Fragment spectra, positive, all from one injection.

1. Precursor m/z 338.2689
[81.0704, 3](C6H9+) [88.0762, 3](C4H10NO+) [98.0969, 19](C6H12N+) [100.1125, 2](C6H14N+) [101.0602, 2](C5H9O2+) [107.0860, 2](C8H11+) [112.1126, 3](C7H14N+) [114.0916, 3](C6H12NO+) [116.1073, 7](C6H14NO+) [133.1015, 2] [138.1275, 2](C9H16N+) [151.0750, 2](C9H11O2+) [156.1384, 19](C9H18NO+) [159.1170, 2](C12H15+) [174.1490, 39](C9H20NO2+) [236.1367, 3] [243.1382, 2] [257.1536, 4] [261.1474, 2] [275.1642, 5] [285.1483, 3] [303.1593, 9] [303.1953, 2] [306.1728, 2] [320.2585, 18](C20H34NO2+ loss of H2O) [321.1336, 2] [321.1700, 9] [338.2690, 100](C20H36NO3+ precursor)
Likely formula C20H35NO3 ([M+H]+, ion C20H36NO3+). Confidence 0.85. Elutes at 7.9 min.

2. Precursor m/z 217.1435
[79.0549, 10](C6H7+) [81.0706, 28](C6H9+) [83.0499, 7](C5H7O+) [83.0861, 12](C6H11+) [93.0704, 26](C7H9+) [95.0860, 14](C7H11+) [97.0654, 16](C6H9O+) [97.1016, 14](C7H13+) [107.0860, 10](C8H11+) [111.0808, 10] [111.1173, 14](C8H15+) [119.0855, 6](C9H11+ loss of C2H10O4) [121.1014, 84] [129.0912, 7] [131.0858, 14](C10H11+ loss of CH10O4) [139.1118, 100](C9H15O+ loss of C2H6O3) [143.0858, 7] [149.0962, 23](C10H13O+ loss of CH8O3) [157.0863, 9] [157.1003, 10] [159.0807, 18] [171.1169, 15] [171.1380, 6](C10H19O2+ loss of CH2O2) [175.1122, 6] [189.0911, 10] [189.1270, 7] [199.1119, 9] [217.1434, 34](C11H21O4+ precursor)
Tentative: 10-Methoxy-10-oxodecanoic acid (C11H20O4, [M+H]+), OC(=O)CCCCCCCCC(=O)OC, or a close isomer. Shorthand FA 10:1;O2 methyl ester. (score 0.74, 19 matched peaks). Elutes at 8.0 min.

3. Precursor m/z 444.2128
[100.0398, 3] [135.0806, 6](C9H11O+) [145.1013, 2] [147.0806, 4](C10H11O+) [161.0962, 7](C11H13O+) [173.0963, 20](C12H13O+) [234.1126, 100](C13H16NO3+) [427.1867, 24](C23H27N2O6+ loss of NH3)
The ion is C23H30N3O6+. Confidence 1.00. Elutes at 8.1 min.

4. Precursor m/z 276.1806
[79.0548, 2] [91.0549, 2] [93.0704, 3] [95.0860, 6](C7H11+) [97.0651, 2] [107.0860, 5](C8H11+) [111.0443, 3] [113.0963, 2] [121.1015, 11] [125.0965, 2] [131.0856, 6](C10H11+) [133.1012, 5] [139.1119, 9](C9H15O+) [142.1592, 2] [149.0961, 19](C10H13O+) [153.0907, 2] [167.1068, 100](C10H15O2+) [177.0910, 10](C11H13O2+ loss of C2H13NO3) [181.1223, 6](C11H17O2+ loss of C2H9NO3) [185.1175, 2] [195.1017, 38](C11H15O3+ loss of C2H11NO2) [199.1324, 2] [209.1175, 4] [213.1121, 53](C11H17O4+ loss of C2H9NO) [227.1278, 51](C12H19O4+ loss of CH7NO)
Likely formula C13H22O5 ([M+NH4]+, ion C13H26NO5+). Confidence 1.00. Elutes at 8.2 min.
Chance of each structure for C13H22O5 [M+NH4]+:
dimethyl 4-oxoundecanedioate, COC(=O)CCCCCCC(=O)CCC(=O)OC 43%
dimethyl 6-oxoundecanedioate, COC(=O)CCCCC(=O)CCCCC(=O)OC 9%
dimethyl 5-oxoundecanedioate, COC(=O)CCCCCC(=O)CCCC(=O)OC 6%
dimethyl 2-(4-oxobutyl)heptanedioate, COC(=O)CCCCC(CCCC=O)C(=O)OC 6%
other 36%

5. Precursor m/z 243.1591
[81.0705, 7](C6H9+) [91.0547, 5](C7H7+) [93.0705, 3](C7H9+) [95.0861, 4](C7H11+) [97.0652, 4](C6H9O+) [105.0703, 10](C8H9+) [107.0859, 4](C8H11+) [109.0651, 3](C7H9O+) [109.1016, 3](C8H13+) [119.0858, 11](C9H11+) [121.1014, 4] [123.1171, 6](C9H15+) [131.0857, 3](C10H11+) [133.1012, 5] [147.0807, 3] [147.1169, 66](C11H15+ loss of C2H8O4) [149.0962, 4](C10H13O+ loss of C3H10O3) [151.1121, 3](C10H15O+ loss of C3H8O3) [157.1013, 3] [165.1275, 38](C11H17O+ loss of C2H6O3) [169.1223, 6](C10H17O2+ loss of C3H6O2) [175.1118, 20](C12H15O+ loss of CH8O3) [193.1224, 100](C12H17O2+ loss of CH6O2) [197.1536, 21] [211.1329, 24](C12H19O3+ loss of CH4O) [225.1484, 19](C13H21O3+ loss of H2O) [229.1435, 19] [243.1593, 3](C13H23O4+ precursor)
Level 3: related to the [M+H]+ ion of Methyl jasmonate, CCC=CCC1C(=O)CCC1CC(=O)OC, with +H2O (+18.0106 Da). Ion formula C13H23O4+. The formula is firmer than the structure. Elutes at 8.3 min.

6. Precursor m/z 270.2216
[79.0550, 4](C6H7+) [81.0705, 4](C6H9+) [84.0813, 6](C5H10N+) [91.0548, 6](C7H7+) [93.0704, 10](C7H9+) [94.0657, 4] [95.0735, 6] [95.0861, 5](C7H11+) [96.0811, 2] [105.0703, 9](C8H9+) [107.0860, 3] [108.0811, 5](C7H10N+) [110.0968, 5](C7H12N+) [117.0702, 2] [119.0857, 6](C9H11+) [121.1013, 3] [122.0967, 3] [123.1045, 15] [124.1123, 10](C8H14N+) [131.0857, 5](C10H11+) [134.0965, 6](C9H12N+) [135.1169, 3] [136.1122, 100](C9H14N+) [145.1012, 7] [147.1168, 2] [148.1119, 3] [159.1169, 3] [270.2216, 88](C19H28N+ precursor)
The ion is C19H28N+. Confidence 0.98. Elutes at 8.4 min.

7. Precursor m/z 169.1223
[79.0549, 8](C6H7+ loss of C4H10O2) [81.0705, 100](C6H9+ loss of C4H8O2) [83.0861, 26](C6H11+ loss of C4H6O2) [85.0654, 4] [91.0548, 10](C7H7+ loss of C3H10O2) [93.0704, 21](C7H9+ loss of C3H8O2) [95.0496, 3] [95.0860, 9](C7H11+ loss of C3H6O2) [97.1016, 3] [105.0703, 14](C8H9+ loss of C2H8O2) [107.0859, 5](C8H11+ loss of C2H6O2) [109.0651, 2] [109.1015, 8](C8H13+ loss of C2H4O2) [111.0808, 6](C7H11O+ loss of C3H6O) [123.1171, 47](C9H15+ loss of CH2O2) [124.1124, 3] [125.1075, 3] [133.1013, 17] [151.1117, 4] [169.1223, 4](C10H17O2+ precursor)
The ion is C10H17O2+. May be an in-source fragment. Confidence 1.00. Elutes at 8.4 min.

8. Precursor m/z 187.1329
[79.0550, 3](C6H7+) [81.0706, 58](C6H9+) [83.0862, 23](C6H11+) [85.0654, 4](C5H9O+) [91.0548, 6](C7H7+ loss of C3H12O3) [93.0705, 16](C7H9+ loss of C3H10O3) [95.0861, 5](C7H11+ loss of C3H8O3) [97.1017, 4](C7H13+ loss of C3H6O3) [99.0446, 6] [99.0808, 2] [105.0704, 8](C8H9+ loss of C2H10O3) [107.0861, 4](C8H11+ loss of C2H8O3) [109.1017, 10](C8H13+ loss of C2H6O3) [111.0809, 7] [123.1171, 100](C9H15+ loss of CH2O2 + H2O) [127.1119, 2](C8H15O+ loss of C2H4O2) [131.0858, 2] [133.1014, 34] [141.1276, 5](C9H17O+ loss of CH2O2) [145.1014, 3] [151.1120, 7](C10H15O+ loss of 2 H2O) [159.1170, 2] [169.1225, 5](C10H17O2+ loss of H2O) [187.1329, 17](C10H19O3+ precursor)
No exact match. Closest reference: 3-hydroxy-8-undecenoic acid, CCC=CCCCCC(O)CC(=O)O ([M+H]+ 201.1485), shifted by -14.0157 (-CH2). Likely C10H18O3, observed as [M+H]+. The link is tentative. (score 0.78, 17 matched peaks). Elutes at 8.4 min.

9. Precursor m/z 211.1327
[79.0548, 11](C6H7+) [81.0705, 46](C6H9+) [83.0497, 8](C5H7O+) [83.0862, 6](C6H11+) [85.0653, 6](C5H9O+) [91.0548, 22](C7H7+) [93.0704, 12](C7H9+) [95.0496, 8](C6H7O+) [95.0860, 20](C7H11+) [97.0653, 12](C6H9O+) [105.0703, 29](C8H9+) [107.0859, 13](C8H11+) [109.0651, 13](C7H9O+) [113.0600, 5](C6H9O2+ loss of C6H10O) [119.0858, 27](C9H11+ loss of C3H8O3) [121.1014, 20] [123.0806, 7](C8H11O+ loss of C4H8O2) [123.1171, 29](C9H15+ loss of C3H4O3) [129.0700, 6](C10H9+ loss of C2H10O3) [133.1013, 10] [137.0960, 5] [147.1168, 76](C11H15+ loss of CH2O2 + H2O) [157.1012, 23](C12H13+ loss of 3 H2O) [165.1275, 25](C11H17O+ loss of CH2O2) [175.1118, 18](C12H15O+ loss of 2 H2O) [183.1380, 100](C11H19O2+ loss of CO) [193.1222, 5](C12H17O2+ loss of H2O) [211.1329, 8](C12H19O3+ precursor)
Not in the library, but it fragments like FA 12:2;O2 offset by -18.0106 = -H2O. That gives C12H19O3+. Treat the relationship as a lead only. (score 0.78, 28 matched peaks). Elutes at 8.9 min.

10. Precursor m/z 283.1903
[81.0705, 18](C6H9+) [93.0705, 18](C7H9+) [95.0861, 20](C7H11+) [97.0654, 11](C6H9O+) [97.1018, 10](C7H13+) [107.0860, 15](C8H11+) [109.1015, 15](C8H13+) [119.0858, 11](C9H11+) [121.1014, 14] [123.0809, 11](C8H11O+) [131.0858, 12](C10H11+) [133.1013, 10] [135.0806, 11](C9H11O+) [145.1012, 16] [147.1168, 15](C11H15+) [149.0964, 12](C10H13O+) [153.0911, 11] [187.1479, 9] [201.1640, 15](C15H21+ loss of CH6O4) [211.1479, 18](C16H19+ loss of H8O4) [219.1741, 22] [229.1591, 21](C16H21O+ loss of 3 H2O) [237.1850, 9] [240.2325, 15] [247.1695, 100](C16H23O2+ loss of 2 H2O) [254.2480, 21] [265.1802, 67](C16H25O3+ loss of H2O) [265.2159, 11]
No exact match. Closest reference: FA 18:2;O3 ([M+H-H2O]+ 311.2217), shifted by -28.0313 (-C2H4). Ion formula C16H27O4+. The scaffold is a hypothesis. Elutes at 9.0 min.

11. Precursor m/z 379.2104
[81.0704, 17](C6H9+) [83.0497, 92](C5H7O+) [93.0706, 24](C7H9+) [95.0860, 23](C7H11+) [107.0861, 27](C8H11+) [109.0652, 24](C7H9O+) [119.0859, 26](C9H11+) [121.0649, 30](C8H9O+) [121.1016, 18] [123.0805, 20](C8H11O+) [131.0858, 29](C10H11+) [133.1014, 32] [135.0807, 37](C9H11O+) [149.0957, 29](C10H13O+) [157.1013, 22](C12H13+) [159.1170, 22](C12H15+) [161.0962, 21](C11H13O+) [171.1167, 25](C13H15+) [173.0962, 22](C12H13O+) [175.1120, 20](C12H15O+) [177.0910, 43](C11H13O2+) [187.1124, 18](C13H15O+) [219.1014, 70](C13H15O3+) [301.1797, 18] [329.1746, 21] [343.1911, 18](C21H27O4+ loss of 2 H2O) [361.2034, 24] [379.2124, 100](C21H31O6+ precursor)
The ion is C21H31O6+. Confidence 1.00. Elutes at 9.1 min.

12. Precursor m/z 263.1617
[79.0548, 5](C6H7+) [81.0705, 8](C6H9+) [93.0704, 8](C7H9+) [95.0861, 8](C7H11+) [105.0703, 6](C8H9+) [107.0860, 12](C8H11+) [109.0653, 4](C7H9O+) [119.0859, 7](C9H11+) [121.1015, 11] [131.0857, 4](C10H11+) [133.1015, 7] [135.1170, 5](C10H15+) [143.0855, 5](C11H11+) [145.1016, 7] [147.1165, 5](C11H15+) [157.1014, 6](C12H13+) [159.1168, 5](C12H15+) [161.0956, 6](C11H13O+) [171.1168, 4](C13H15+ loss of CH9NaO3) [175.1120, 5](C12H15O+ loss of C2H9NaO2) [189.0910, 5] [189.1272, 4](C13H17O+ loss of CH7NaO2) [203.1068, 11] [203.1433, 5](C14H19O+ loss of H5NaO2) [217.1582, 6] [231.1015, 9] [245.1536, 8] [263.1624, 100](C14H24NaO3+ precursor)
The ion is C14H24NaO3+. This ion alone may not settle the call. Confidence 0.97. Elutes at 9.1 min.

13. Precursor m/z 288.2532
[79.0549, 8](C6H7+) [81.0705, 11](C6H9+) [85.1017, 5](C6H13+) [88.0763, 100](C4H10NO+) [93.0705, 5](C7H9+) [95.0860, 12](C7H11+) [97.0653, 6](C6H9O+) [105.0702, 6](C8H9+) [106.0867, 21](C4H12NO2+) [107.0860, 12](C8H11+) [109.1016, 15](C8H13+) [113.0964, 9](C7H13O+) [119.0858, 7](C9H11+) [127.0757, 11](C7H11O2+) [133.1014, 17] [151.1117, 14](C10H15O+) [169.1225, 14] [175.1484, 13](C13H19+) [189.1638, 15](C14H21+ loss of C2H13NO3) [207.1744, 30](C14H23O+ loss of C2H11NO2) [221.1536, 8] [225.1485, 6] [227.2005, 59](C14H27O2+ loss of C2H7NO) [235.1693, 33] [239.1642, 15] [253.1800, 27] [271.1911, 8] [288.2538, 35](C16H34NO3+ precursor)
Likely formula C16H33NO3 ([M+H]+, ion C16H34NO3+). Confidence 0.94. Elutes at 9.2 min.

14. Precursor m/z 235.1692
[79.0548, 20](C6H7+) [81.0705, 45](C6H9+) [91.0548, 19](C7H7+) [93.0704, 32](C7H9+) [95.0861, 20](C7H11+) [105.0702, 22](C8H9+) [107.0496, 55](C7H7O+) [107.0861, 32](C8H11+) [113.0238, 23] [119.0858, 35](C9H11+) [121.0650, 19](C8H9O+) [121.1015, 24] [123.0443, 31](C7H7O2+) [123.1171, 31](C9H15+) [133.1012, 26] [147.1170, 26](C11H15+ loss of C4H8O2) [149.0598, 100](C9H9O2+ loss of C6H14) [149.0962, 33](C10H13O+ loss of C5H10O) [161.0967, 21](C11H13O+ loss of C4H10O) [175.1118, 52](C12H15O+ loss of C3H8O) [175.1480, 18](C13H19+ loss of C2H4O2) [189.1276, 28](C13H17O+ loss of C2H6O) [189.1638, 16](C14H21+ loss of CH2O2) [191.1068, 42](C12H15O2+ loss of C3H8) [203.1059, 18] [217.1222, 30] [217.1582, 22] [235.1688, 76](C15H23O2+ precursor)
The ion is C15H23O2+. Confidence 1.00. Elutes at 9.3 min.

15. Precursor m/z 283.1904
[79.0549, 8](C6H7+) [81.0705, 11](C6H9+) [91.0548, 8](C7H7+) [93.0705, 14](C7H9+) [95.0860, 12](C7H11+) [97.0653, 16](C6H9O+) [107.0859, 13](C8H11+) [109.0652, 10](C7H9O+) [119.0858, 12](C9H11+) [121.1014, 16] [123.0807, 7](C8H11O+) [131.0857, 20](C10H11+) [133.1013, 16] [135.0807, 7](C9H11O+) [145.1013, 18] [147.1169, 8](C11H15+) [149.0961, 12](C10H13O+) [163.1118, 12](C11H15O+) [169.1012, 13] [187.1481, 8] [201.1638, 12](C15H21+ loss of CH6O4) [211.1482, 64](C16H19+ loss of H8O4) [219.1742, 8] [226.1178, 8] [229.1587, 26](C16H21O+ loss of 3 H2O) [247.1693, 100](C16H23O2+ loss of 2 H2O) [265.1799, 44](C16H25O3+ loss of H2O) [283.1908, 8](C16H27O4+ precursor)
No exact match. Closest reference: FA 18:2;O3 ([M+H-H2O]+ 311.2217), shifted by -28.0313 (-C2H4). That gives C16H27O4+. The scaffold is a hypothesis. Elutes at 9.4 min.

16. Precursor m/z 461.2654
[81.0706, 3] [93.0704, 2] [95.0860, 3] [107.0860, 2] [109.0653, 2] [121.1014, 2] [133.1013, 2] [135.0806, 14](C9H11O+) [145.1012, 3] [147.0806, 3] [161.0961, 4](C11H13O+) [173.0963, 12](C12H13O+) [209.1171, 15](C12H17O3+) [234.1126, 100](C13H16NO3+) [251.1642, 3] [402.1898, 2]
Likely formula C25H33NO6 ([M+NH4]+, ion C25H37N2O6+). Confidence 0.90. Elutes at 9.5 min.
Chance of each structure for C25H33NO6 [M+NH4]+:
CC(C)OCC(O)COc1ccc(C(C)(C)c2ccc(OCC3CNC(=O)O3)cc2)cc1 (in silico) 20%
other 80%

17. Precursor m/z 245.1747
[79.0548, 7](C6H7+) [81.0705, 22](C6H9+) [83.0862, 20](C6H11+) [85.0654, 7](C5H9O+) [93.0704, 26](C7H9+) [95.0860, 16](C7H11+) [97.0653, 14](C6H9O+) [97.1017, 8](C7H13+) [107.0859, 17](C8H11+) [109.1014, 9](C8H13+) [111.0807, 11](C7H11O+) [117.0700, 6](C9H9+) [121.1014, 15] [131.0859, 6](C10H11+) [133.1014, 7] [135.1170, 10](C10H15+) [149.1326, 100](C11H17+ loss of C2H8O4) [157.1014, 7](C12H13+ loss of CH12O4) [159.1169, 27](C12H15+ loss of CH10O4) [167.1431, 55](C11H19O+ loss of C2H6O3) [177.1274, 17](C12H17O+ loss of CH8O3) [183.1744, 10](C12H23O+ loss of CH2O3) [185.1328, 7] [195.1378, 7](C12H19O2+ loss of CH6O2) [199.1693, 7](C12H23O2+ loss of CH2O2) [227.1436, 6] [231.1598, 6](C12H23O4+ loss of CH2) [245.1750, 64](C13H25O4+ precursor)
Likely formula C13H24O4 ([M+H]+, ion C13H25O4+). Confidence 0.96. Elutes at 9.6 min.
Chance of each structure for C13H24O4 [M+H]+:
12-methoxy-12-oxododecanoic acid, COC(=O)CCCCCCCCCCC(=O)O 8%
Brassylic acid, O=C(O)CCCCCCCCCCCC(=O)O 3%
other 89%

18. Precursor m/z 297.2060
[81.0706, 47](C6H9+) [93.0704, 30](C7H9+) [95.0861, 53](C7H11+) [105.0705, 23](C8H9+) [107.0859, 32](C8H11+) [109.1016, 37](C8H13+) [119.0860, 27](C9H11+) [121.1015, 38] [123.0808, 20](C8H11O+) [131.0857, 24](C10H11+) [133.1015, 26] [135.0805, 19](C9H11O+) [135.1167, 26](C10H15+) [145.1015, 26] [147.1169, 19](C11H15+) [149.0962, 18](C10H13O+) [159.1169, 29](C12H15+) [161.1329, 19](C12H17+) [173.1328, 18] [191.1070, 18] [205.1227, 19] [225.1630, 21] [233.1892, 22] [243.1738, 19] [251.2011, 18] [261.1853, 100](C17H25O2+ loss of 2 H2O) [279.1963, 59](C17H27O3+ loss of H2O) [279.2322, 37]
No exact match. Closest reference: FA 18:2;O3 ([M+H-H2O]+ 311.2217), shifted by -14.0157 (-CH2). That gives C17H29O4+. Treat the relationship as a lead only. Elutes at 9.6 min.

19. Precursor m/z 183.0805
[81.0705, 13] [95.0496, 6](C6H7O+ loss of C7H4) [95.0860, 10] [105.0339, 100](C7H5O+ loss of C6H6) [113.9640, 5] [137.1325, 5] [183.0805, 20](C13H11O+ precursor)
The ion is C13H11O+. Confidence 1.00. Elutes at 9.6 min.

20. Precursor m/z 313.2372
[79.0549, 40](C6H7+) [81.0705, 96](C6H9+) [83.0497, 32](C5H7O+) [83.0861, 38](C6H11+) [91.0549, 29](C7H7+) [93.0704, 63](C7H9+) [95.0861, 99](C7H11+) [97.0653, 34](C6H9O+) [97.1016, 35](C7H13+) [105.0702, 37](C8H9+) [107.0860, 65](C8H11+) [109.1015, 91](C8H13+) [119.0858, 36](C9H11+) [121.1015, 94] [123.1171, 36](C9H15+) [133.1014, 51] [135.1169, 100](C10H15+) [139.1122, 31](C9H15O+) [145.1013, 31] [147.1169, 39](C11H15+) [149.1328, 49](C11H17+) [161.1326, 31](C12H17+) [171.1168, 33](C13H15+) [231.2106, 62](C17H27+ loss of CH6O4) [249.2215, 31](C17H29O+ loss of CH2O2 + H2O) [277.2162, 100](C18H29O2+ loss of 2 H2O) [295.1684, 64] [295.2263, 39]
Level 3: related to the [M+H]+ ion of 8-hydroxy-8-(3-octyloxiran-2-yl)octanoic acid, CCCCCCCCC1OC1C(O)CCCCCCC(=O)O, with -H2 (-2.0157 Da). Formula C18H32O4, [M+H]+. The formula is firmer than the structure. Elutes at 9.6 min.

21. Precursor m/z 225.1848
[79.0548, 10](C6H7+) [81.0705, 64](C6H9+) [83.0861, 40](C6H11+) [85.0654, 5](C5H9O+) [91.0547, 6](C7H7+) [93.0704, 13](C7H9+) [95.0861, 100](C7H11+) [97.0653, 3](C6H9O+) [97.1017, 26](C7H13+) [99.0810, 3](C6H11O+) [105.0703, 7](C8H9+) [107.0859, 18](C8H11+) [109.1015, 61](C8H13+) [111.0808, 6](C7H11O+) [119.0858, 9](C9H11+) [121.1015, 11] [123.1171, 26](C9H15+) [125.0964, 4] [133.1013, 13] [135.1167, 4](C10H15+ loss of C4H10O2) [137.0959, 3](C9H13O+ loss of C5H12O) [137.1326, 6](C10H17+ loss of C4H8O2) [147.1168, 11](C11H15+ loss of C3H10O2) [149.1325, 7](C11H17+ loss of C3H8O2) [161.1326, 5](C12H17+ loss of C2H8O2) [179.1793, 6] [189.1638, 11](C14H21+ loss of 2 H2O) [225.1828, 7]
Level 3: related to FA 20:2, with -C6H12 (-84.0939 Da). Formula C14H24O2, [M+H]+. Suggests C6H12 fewer (shorter chain). Elutes at 9.6 min.

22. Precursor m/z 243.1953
[79.0548, 12](C6H7+) [81.0705, 56](C6H9+) [83.0861, 36](C6H11+) [85.0654, 10](C5H9O+) [93.0704, 21](C7H9+) [95.0860, 72](C7H11+) [97.0653, 13](C6H9O+) [97.1016, 42](C7H13+) [99.0809, 12](C6H11O+) [105.0703, 12](C8H9+) [107.0859, 17](C8H11+) [109.1015, 79](C8H13+) [111.0808, 10](C7H11O+) [111.1172, 22](C8H15+) [119.0858, 20](C9H11+) [121.1014, 36] [123.1170, 57](C9H15+) [133.1013, 31] [135.1168, 17] [137.0960, 10] [137.1326, 10](C10H17+) [147.1169, 14](C11H15+ loss of C3H12O3) [179.1794, 29](C13H23+ loss of CH2O2 + H2O) [189.1637, 53](C14H21+ loss of 3 H2O) [197.1899, 20](C13H25O+ loss of CH2O2) [207.1745, 15](C14H23O+ loss of 2 H2O) [225.1842, 14] [243.1953, 100](C14H27O3+ precursor)
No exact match. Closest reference: Brassylic acid, O=C(O)CCCCCCCCCCCC(=O)O ([M+H-H2O]+ 227.1642), shifted by +16.0313 (+CH4). Ion formula C14H27O3+. The scaffold is a hypothesis. Elutes at 9.7 min.

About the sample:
Source given for the study: environmental samples
Mass spectrometer: Q Exactive
Preparation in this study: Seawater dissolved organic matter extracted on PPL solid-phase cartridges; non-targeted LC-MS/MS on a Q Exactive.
Extract: PPL solid-phase extraction
Material: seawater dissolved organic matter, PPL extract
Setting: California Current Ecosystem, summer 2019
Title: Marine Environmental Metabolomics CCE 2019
